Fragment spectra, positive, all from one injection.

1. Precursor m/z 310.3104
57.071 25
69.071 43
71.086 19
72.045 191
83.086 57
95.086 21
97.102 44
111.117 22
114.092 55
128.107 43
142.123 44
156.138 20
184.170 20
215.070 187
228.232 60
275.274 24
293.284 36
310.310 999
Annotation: Ion formula C20H40NO+; adduct and structure open. Possibly formed in the source. RT = 730 s.
Fragment ions: 57.071: C4H9+; 69.071: C5H9+; 71.086: C5H11+; 72.045: C3H6NO+; 83.086: C6H11+; 95.086: C7H11+; 97.102: C7H13+; 111.117: C8H15+; 114.092: C6H12NO+; 128.107: C7H14NO+; 142.123: C8H16NO+; 156.138: C9H18NO+; 184.170: C11H22NO+; 228.232: C14H30NO+; 275.274: C20H35+; 293.284: C20H37O+; 310.310: precursor

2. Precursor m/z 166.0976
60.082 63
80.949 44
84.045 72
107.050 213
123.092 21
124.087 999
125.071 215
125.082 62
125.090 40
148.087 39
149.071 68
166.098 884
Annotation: C8H12N3O+; most likely C8H11N3O as [M+H]+. No structure assigned. RT = 732 s.
Fragment ions: 84.045: C4H6NO+; 107.050: C7H7O+; 124.087: C6H10N3+; 125.071: C6H9N2O+; 149.071: C8H9N2O+; 166.098: precursor
Structure candidates for C8H11N3O [M+H]+, most likely first: N-(2,5-dimethylpyrimidin-4-yl)acetamide, CC(=O)Nc1nc(C)ncc1C (in silico) (0.09); CC(=O)Nc1cnc(C)nc1C (in silico) (0.04); CC(=O)Nc1nc(C)cnc1C (in silico) (0.04); other (0.83)

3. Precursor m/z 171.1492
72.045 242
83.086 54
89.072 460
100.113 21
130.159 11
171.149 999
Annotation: C9H19N2O+; most likely C9H18N2O as [M+H]+. No structure assigned. RT = 734 s.
Fragment ions: 72.045: C3H6NO+; 83.086: C6H11+; 89.072: C3H9N2O+; 100.113: C6H14N+; 171.149: precursor
Structure candidates for C9H18N2O [M+H]+, most likely first: 3-Cyclohexyl-1,1-dimethylurea, CN(C)C(=O)NC1CCCCC1 (0.28); other (0.72)

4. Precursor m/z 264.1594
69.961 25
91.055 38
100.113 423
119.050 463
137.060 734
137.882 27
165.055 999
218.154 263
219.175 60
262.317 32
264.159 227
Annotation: C15H22NO3+; most likely C15H21NO3 as [M+H]+. No structure assigned. Class: Carboxylic acids and derivatives. RT = 735 s.
Fragment ions: 100.113: C6H14N+; 119.050: C8H7O+; 137.060: C8H9O2+; 165.055: C9H9O3+; 218.154: C14H20NO+; 264.159: precursor
Structure candidates for C15H21NO3 [M+H]+, most likely first: 2-(cyclohexylamino)-2-(4-hydroxyphenyl)propanoic acid, CC(NC1CCCCC1)(C(=O)O)c1ccc(O)cc1 (0.21); other (0.79)

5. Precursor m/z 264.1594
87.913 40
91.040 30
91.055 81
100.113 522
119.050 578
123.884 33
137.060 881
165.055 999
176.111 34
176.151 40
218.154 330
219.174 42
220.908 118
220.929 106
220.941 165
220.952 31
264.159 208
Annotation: C15H22NO3+; most likely C15H21NO3 as [M+H]+. No structure assigned. Class: Carboxylic acids and derivatives. RT = 742 s.
Fragment ions: 91.055: C7H7+; 100.113: C6H14N+; 119.050: C8H7O+; 137.060: C8H9O2+; 165.055: C9H9O3+; 218.154: C14H20NO+; 264.159: precursor
Structure candidates for C15H21NO3 [M+H]+, most likely first: 2-(cyclohexylamino)-2-(4-hydroxyphenyl)propanoic acid, CC(NC1CCCCC1)(C(=O)O)c1ccc(O)cc1 (0.21); other (0.79)

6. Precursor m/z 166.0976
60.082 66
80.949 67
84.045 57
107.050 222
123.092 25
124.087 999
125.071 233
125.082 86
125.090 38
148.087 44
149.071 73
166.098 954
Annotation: C8H12N3O+; most likely C8H11N3O as [M+H]+. No structure assigned. RT = 745 s.
Fragment ions: 84.045: C4H6NO+; 107.050: C7H7O+; 124.087: C6H10N3+; 125.071: C6H9N2O+; 148.087: C8H10N3+; 149.071: C8H9N2O+; 166.098: precursor
Structure candidates for C8H11N3O [M+H]+, most likely first: N-(2,5-dimethylpyrimidin-4-yl)acetamide, CC(=O)Nc1nc(C)ncc1C (in silico) (0.09); CC(=O)Nc1cnc(C)nc1C (in silico) (0.04); CC(=O)Nc1nc(C)cnc1C (in silico) (0.04); other (0.83)

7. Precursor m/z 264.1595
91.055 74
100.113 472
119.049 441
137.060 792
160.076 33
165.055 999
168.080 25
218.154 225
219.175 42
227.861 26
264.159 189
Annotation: C15H22NO3+; most likely C15H21NO3 as [M+H]+. No structure assigned. Class: Carboxylic acids and derivatives. RT = 748 s.
Fragment ions: 91.055: C7H7+; 100.113: C6H14N+; 119.049: C8H7O+; 137.060: C8H9O2+; 165.055: C9H9O3+; 218.154: C14H20NO+; 264.159: precursor
Structure candidates for C15H21NO3 [M+H]+, most likely first: 2-(cyclohexylamino)-2-(4-hydroxyphenyl)propanoic acid, CC(NC1CCCCC1)(C(=O)O)c1ccc(O)cc1 (0.21); other (0.79)

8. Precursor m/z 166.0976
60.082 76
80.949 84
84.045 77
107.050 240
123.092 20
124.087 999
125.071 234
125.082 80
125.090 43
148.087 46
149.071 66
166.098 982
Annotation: C8H12N3O+; most likely C8H11N3O as [M+H]+. No structure assigned. RT = 752 s.
Fragment ions: 84.045: C4H6NO+; 107.050: C7H7O+; 124.087: C6H10N3+; 125.071: C6H9N2O+; 148.087: C8H10N3+; 149.071: C8H9N2O+; 166.098: precursor
Structure candidates for C8H11N3O [M+H]+, most likely first: N-(2,5-dimethylpyrimidin-4-yl)acetamide, CC(=O)Nc1nc(C)ncc1C (in silico) (0.09); CC(=O)Nc1cnc(C)nc1C (in silico) (0.04); CC(=O)Nc1nc(C)cnc1C (in silico) (0.04); other (0.83)

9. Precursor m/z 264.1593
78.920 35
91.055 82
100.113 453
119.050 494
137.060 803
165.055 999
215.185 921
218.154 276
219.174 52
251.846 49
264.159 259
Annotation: C15H22NO3+; most likely C15H21NO3 as [M+H]+. No structure assigned. Class: Carboxylic acids and derivatives. RT = 754 s.
Fragment ions: 91.055: C7H7+; 100.113: C6H14N+; 119.050: C8H7O+; 137.060: C8H9O2+; 165.055: C9H9O3+; 218.154: C14H20NO+; 264.159: precursor
Structure candidates for C15H21NO3 [M+H]+, most likely first: 2-(cyclohexylamino)-2-(4-hydroxyphenyl)propanoic acid, CC(NC1CCCCC1)(C(=O)O)c1ccc(O)cc1 (0.21); other (0.79)

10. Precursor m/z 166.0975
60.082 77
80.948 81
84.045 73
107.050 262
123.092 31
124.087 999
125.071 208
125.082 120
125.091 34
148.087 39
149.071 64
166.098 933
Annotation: C8H12N3O+; most likely C8H11N3O as [M+H]+. No structure assigned. RT = 758 s.
Fragment ions: 84.045: C4H6NO+; 107.050: C7H7O+; 124.087: C6H10N3+; 125.071: C6H9N2O+; 149.071: C8H9N2O+; 166.098: precursor
Structure candidates for C8H11N3O [M+H]+, most likely first: N-(2,5-dimethylpyrimidin-4-yl)acetamide, CC(=O)Nc1nc(C)ncc1C (in silico) (0.09); CC(=O)Nc1cnc(C)nc1C (in silico) (0.04); CC(=O)Nc1nc(C)cnc1C (in silico) (0.04); other (0.83)

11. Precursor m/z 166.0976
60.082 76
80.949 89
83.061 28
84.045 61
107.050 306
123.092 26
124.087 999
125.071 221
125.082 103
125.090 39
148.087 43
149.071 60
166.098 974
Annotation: C8H12N3O+; most likely C8H11N3O as [M+H]+. No structure assigned. RT = 767 s.
Fragment ions: 84.045: C4H6NO+; 107.050: C7H7O+; 124.087: C6H10N3+; 125.071: C6H9N2O+; 148.087: C8H10N3+; 149.071: C8H9N2O+; 166.098: precursor
Structure candidates for C8H11N3O [M+H]+, most likely first: N-(2,5-dimethylpyrimidin-4-yl)acetamide, CC(=O)Nc1nc(C)ncc1C (in silico) (0.09); CC(=O)Nc1cnc(C)nc1C (in silico) (0.04); CC(=O)Nc1nc(C)cnc1C (in silico) (0.04); other (0.83)

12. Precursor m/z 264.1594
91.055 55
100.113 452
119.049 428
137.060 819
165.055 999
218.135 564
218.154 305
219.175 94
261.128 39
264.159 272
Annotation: C15H22NO3+; most likely C15H21NO3 as [M+H]+. No structure assigned. RT = 767 s.
Fragment ions: 91.055: C7H7+; 100.113: C6H14N+; 119.049: C8H7O+; 137.060: C8H9O2+; 165.055: C9H9O3+; 218.154: C14H20NO+; 264.159: precursor
Structure candidates for C15H21NO3 [M+H]+, most likely first: 2-(cyclohexylamino)-2-(4-hydroxyphenyl)propanoic acid, CC(NC1CCCCC1)(C(=O)O)c1ccc(O)cc1 (0.21); other (0.79)

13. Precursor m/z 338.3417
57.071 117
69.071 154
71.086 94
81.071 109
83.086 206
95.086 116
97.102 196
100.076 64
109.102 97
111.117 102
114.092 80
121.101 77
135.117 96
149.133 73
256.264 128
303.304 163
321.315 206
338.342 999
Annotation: C22H44NO+; most likely C22H43NO as [M+H]+. No structure assigned. Class: Fatty Acyls. RT = 772 s.
Fragment ions: 57.071: C4H9+; 69.071: C5H9+; 71.086: C5H11+; 81.071: C6H9+; 83.086: C6H11+; 95.086: C7H11+; 97.102: C7H13+; 100.076: C5H10NO+; 109.102: C8H13+; 111.117: C8H15+; 114.092: C6H12NO+; 121.101: C9H13+; 135.117: C10H15+; 149.133: C11H17+; 256.264: C16H34NO+; 321.315: C22H41O+; 338.342: precursor

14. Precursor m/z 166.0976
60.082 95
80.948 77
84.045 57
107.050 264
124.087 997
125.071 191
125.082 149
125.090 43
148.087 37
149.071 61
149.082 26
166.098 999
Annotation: C8H12N3O+; most likely C8H11N3O as [M+H]+. No structure assigned. RT = 773 s.
Fragment ions: 84.045: C4H6NO+; 107.050: C7H7O+; 124.087: C6H10N3+; 125.071: C6H9N2O+; 149.071: C8H9N2O+; 166.098: precursor
Structure candidates for C8H11N3O [M+H]+, most likely first: N-(2,5-dimethylpyrimidin-4-yl)acetamide, CC(=O)Nc1nc(C)ncc1C (in silico) (0.09); CC(=O)Nc1cnc(C)nc1C (in silico) (0.04); CC(=O)Nc1nc(C)cnc1C (in silico) (0.04); other (0.83)

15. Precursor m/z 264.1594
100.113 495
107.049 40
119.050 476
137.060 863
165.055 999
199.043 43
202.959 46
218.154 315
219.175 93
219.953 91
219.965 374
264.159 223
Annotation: C15H22NO3+; most likely C15H21NO3 as [M+H]+. No structure assigned. Class: Carboxylic acids and derivatives. RT = 774 s.
Fragment ions: 100.113: C6H14N+; 119.050: C8H7O+; 137.060: C8H9O2+; 165.055: C9H9O3+; 218.154: C14H20NO+; 264.159: precursor
Structure candidates for C15H21NO3 [M+H]+, most likely first: 2-(cyclohexylamino)-2-(4-hydroxyphenyl)propanoic acid, CC(NC1CCCCC1)(C(=O)O)c1ccc(O)cc1 (0.21); other (0.79)

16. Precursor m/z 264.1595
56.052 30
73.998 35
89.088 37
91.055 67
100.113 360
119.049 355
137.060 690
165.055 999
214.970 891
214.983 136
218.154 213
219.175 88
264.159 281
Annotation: C15H22NO3+; most likely C15H21NO3 as [M+H]+. No structure assigned. RT = 781 s.
Fragment ions: 91.055: C7H7+; 100.113: C6H14N+; 119.049: C8H7O+; 137.060: C8H9O2+; 165.055: C9H9O3+; 218.154: C14H20NO+; 264.159: precursor
Structure candidates for C15H21NO3 [M+H]+, most likely first: 2-(cyclohexylamino)-2-(4-hydroxyphenyl)propanoic acid, CC(NC1CCCCC1)(C(=O)O)c1ccc(O)cc1 (0.21); other (0.79)

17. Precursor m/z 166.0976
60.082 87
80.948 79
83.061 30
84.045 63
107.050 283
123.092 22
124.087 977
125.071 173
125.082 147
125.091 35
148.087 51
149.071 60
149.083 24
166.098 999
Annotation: C8H12N3O+; most likely C8H11N3O as [M+H]+. No structure assigned. RT = 785 s.
Fragment ions: 84.045: C4H6NO+; 107.050: C7H7O+; 124.087: C6H10N3+; 125.071: C6H9N2O+; 148.087: C8H10N3+; 149.071: C8H9N2O+; 166.098: precursor
Structure candidates for C8H11N3O [M+H]+, most likely first: N-(2,5-dimethylpyrimidin-4-yl)acetamide, CC(=O)Nc1nc(C)ncc1C (in silico) (0.09); CC(=O)Nc1cnc(C)nc1C (in silico) (0.04); CC(=O)Nc1nc(C)cnc1C (in silico) (0.04); other (0.83)

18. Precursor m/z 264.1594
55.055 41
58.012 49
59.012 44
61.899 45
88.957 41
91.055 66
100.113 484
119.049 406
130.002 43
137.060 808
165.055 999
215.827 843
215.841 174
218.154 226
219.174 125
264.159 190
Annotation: C15H22NO3+; most likely C15H21NO3 as [M+H]+. No structure assigned. Class: Carboxylic acids and derivatives. RT = 789 s.
Fragment ions: 55.055: C4H7+; 59.012: C2H3O2+; 91.055: C7H7+; 100.113: C6H14N+; 119.049: C8H7O+; 137.060: C8H9O2+; 165.055: C9H9O3+; 218.154: C14H20NO+; 264.159: precursor
Structure candidates for C15H21NO3 [M+H]+, most likely first: 2-(cyclohexylamino)-2-(4-hydroxyphenyl)propanoic acid, CC(NC1CCCCC1)(C(=O)O)c1ccc(O)cc1 (0.21); other (0.79)

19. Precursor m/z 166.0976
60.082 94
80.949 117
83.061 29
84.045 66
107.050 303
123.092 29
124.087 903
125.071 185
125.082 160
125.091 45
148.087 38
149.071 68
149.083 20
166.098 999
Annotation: C8H12N3O+; most likely C8H11N3O as [M+H]+. No structure assigned. RT = 802 s.
Fragment ions: 84.045: C4H6NO+; 107.050: C7H7O+; 124.087: C6H10N3+; 125.071: C6H9N2O+; 148.087: C8H10N3+; 149.071: C8H9N2O+; 166.098: precursor
Structure candidates for C8H11N3O [M+H]+, most likely first: N-(2,5-dimethylpyrimidin-4-yl)acetamide, CC(=O)Nc1nc(C)ncc1C (in silico) (0.09); CC(=O)Nc1cnc(C)nc1C (in silico) (0.04); CC(=O)Nc1nc(C)cnc1C (in silico) (0.04); other (0.83)

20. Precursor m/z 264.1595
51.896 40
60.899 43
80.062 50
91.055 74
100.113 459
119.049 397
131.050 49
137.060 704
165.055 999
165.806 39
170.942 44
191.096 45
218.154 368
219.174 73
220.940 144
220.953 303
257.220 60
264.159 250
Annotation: C15H22NO3+; most likely C15H21NO3 as [M+H]+. No structure assigned. Class: Carboxylic acids and derivatives. RT = 802 s.
Fragment ions: 91.055: C7H7+; 100.113: C6H14N+; 119.049: C8H7O+; 131.050: C9H7O+; 137.060: C8H9O2+; 165.055: C9H9O3+; 218.154: C14H20NO+; 264.159: precursor
Structure candidates for C15H21NO3 [M+H]+, most likely first: 2-(cyclohexylamino)-2-(4-hydroxyphenyl)propanoic acid, CC(NC1CCCCC1)(C(=O)O)c1ccc(O)cc1 (0.21); other (0.79)

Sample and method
Run details: method: laboratory 8; run type: blank
Project: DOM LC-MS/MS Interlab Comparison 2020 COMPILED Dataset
